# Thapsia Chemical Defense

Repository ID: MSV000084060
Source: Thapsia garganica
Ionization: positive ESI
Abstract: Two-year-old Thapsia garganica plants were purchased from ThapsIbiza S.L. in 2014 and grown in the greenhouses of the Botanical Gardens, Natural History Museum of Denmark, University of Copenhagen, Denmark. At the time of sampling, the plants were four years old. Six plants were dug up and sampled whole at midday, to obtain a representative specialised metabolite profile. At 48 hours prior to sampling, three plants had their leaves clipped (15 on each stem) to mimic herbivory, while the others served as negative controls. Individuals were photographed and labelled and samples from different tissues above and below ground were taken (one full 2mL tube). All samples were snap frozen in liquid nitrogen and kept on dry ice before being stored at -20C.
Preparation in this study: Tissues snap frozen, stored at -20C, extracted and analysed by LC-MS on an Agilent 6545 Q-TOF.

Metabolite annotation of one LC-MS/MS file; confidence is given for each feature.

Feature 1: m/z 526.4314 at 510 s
89.059	999
89.104	37
133.087	140
133.160	31
177.111	436
177.162	22
327.200	724	C14H31O8+
327.237	98
327.298	38
Call: Ion C27H60NO8+, likely [M+NH4]+ of C27H56O8; structure open.
Possible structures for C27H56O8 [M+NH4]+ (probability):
- CCCCCCCCCCCCCOCCOCCOCCOCCOCCOCCOCCO 0.19
- CCCCCCCCCCCC(C)OCCOCCOCCOCCOCCOCCOCCO (in silico) 0.10
- something else 0.71

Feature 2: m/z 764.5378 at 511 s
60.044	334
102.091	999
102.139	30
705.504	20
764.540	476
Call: Unknown.

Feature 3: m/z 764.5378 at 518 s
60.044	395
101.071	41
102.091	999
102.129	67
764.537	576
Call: No annotation.

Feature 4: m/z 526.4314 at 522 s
45.032	125
71.086	85	C5H11+
89.060	353
89.111	20
107.084	171	C8H11+
132.991	22
133.085	999
133.148	25
177.112	393
239.149	66	C10H23O6+
309.191	109
327.202	380	C14H31O8+
327.245	25
345.788	40
Call: Ion C27H60NO8+, likely [M+NH4]+ of C27H56O8; structure open.
Possible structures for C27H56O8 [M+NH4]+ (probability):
- CCCCCCCCCCCCCOCCOCCOCCOCCOCCOCCOCCO 0.19
- CCCCCCCCCCCC(C)OCCOCCOCCOCCOCCOCCOCCO (in silico) 0.10
- something else 0.71

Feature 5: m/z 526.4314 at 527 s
89.059	999
89.095	36
133.085	212
177.110	165
239.928	21
283.175	169	C12H27O7+
327.199	732	C14H31O8+
327.296	26
327.704	23
328.392	71
Call: Ion C27H60NO8+, likely [M+NH4]+ of C27H56O8; structure open.
Possible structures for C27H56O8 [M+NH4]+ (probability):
- CCCCCCCCCCCCCOCCOCCOCCOCCOCCOCCOCCO 0.19
- CCCCCCCCCCCC(C)OCCOCCOCCOCCOCCOCCOCCO (in silico) 0.10
- something else 0.71

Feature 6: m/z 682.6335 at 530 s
60.044	516	C2H6NO+
60.066	38
88.076	331	C4H10NO+
90.053	241
109.101	137	C8H13+
121.101	280	C9H13+
135.081	202	C9H11O+
262.253	999	C18H32N+
262.318	32
280.261	175	C18H34NO+
298.272	212	C18H36NO2+
384.382	147	C24H50NO2+
467.293	28
648.103	42
664.618	79	C42H82NO4+
664.649	46
Call: Ion C42H84NO5+, likely [M+H]+ of C42H83NO5; structure open.

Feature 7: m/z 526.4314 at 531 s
45.034	276	C2H5O+
45.066	25
71.084	271
89.060	559
89.085	21
133.056	50
133.085	328
133.108	28
133.147	61
177.112	376
239.142	33
283.176	196	C12H27O7+
317.938	43
327.201	999	C14H31O8+
327.285	27
328.202	40
501.281	261
501.414	67
501.483	27
501.534	23
Call: Ion C27H60NO8+, likely [M+NH4]+ of C27H56O8; structure open. Class: Organooxygen compounds.
Possible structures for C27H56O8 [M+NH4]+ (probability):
- CCCCCCCCCCCC(C)OCCOCCOCCOCCOCCOCCOCCO (in silico) 0.07
- CCCCCCCCCCCCCOCCOCCOCCOCCOCCOCCOCCO 0.07
- something else 0.86

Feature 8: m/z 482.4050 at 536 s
89.059	165
133.087	118
239.149	138	C10H23O6+
283.175	999	C12H27O7+
283.239	28
283.705	44
309.291	24
332.998	27
421.346	120
465.375	99	C25H53O7+
482.406	277	precursor
Call: Ion C25H56NO7+, likely [M+NH4]+ of C25H52O7; structure open.
Possible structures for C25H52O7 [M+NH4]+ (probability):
- CCCCCCCCCCCCCOCCOCCOCCOCCOCCOCCO 0.22
- CCCCCCCCCCCC(C)OCCOCCOCCOCCOCCOCCO (in silico) 0.10
- something else 0.68

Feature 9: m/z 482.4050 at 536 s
45.032	281	C2H5O+
71.085	221	C5H11+
89.060	999
89.108	22
133.084	241
Call: Ion C25H56NO7+, likely [M+NH4]+ of C25H52O7; structure open.
Possible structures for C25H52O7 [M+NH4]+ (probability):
- CCCCCCCCCCCCCOCCOCCOCCOCCOCCOCCO 0.51
- CC(C)CCCCCCCCCCOCCOCCOCCOCCOCCOCCO 0.04
- something else 0.45

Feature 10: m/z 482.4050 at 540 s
57.070	150	C4H9+
89.059	677
89.104	24
89.120	68
133.086	999
133.117	59
177.114	266
283.175	394	C12H27O7+
283.228	27
Call: The ion is C25H56NO7+.

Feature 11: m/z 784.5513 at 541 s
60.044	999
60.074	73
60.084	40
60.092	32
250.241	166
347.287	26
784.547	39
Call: Unknown.

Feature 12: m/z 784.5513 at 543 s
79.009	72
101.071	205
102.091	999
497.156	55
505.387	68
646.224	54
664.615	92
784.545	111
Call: Unassigned.
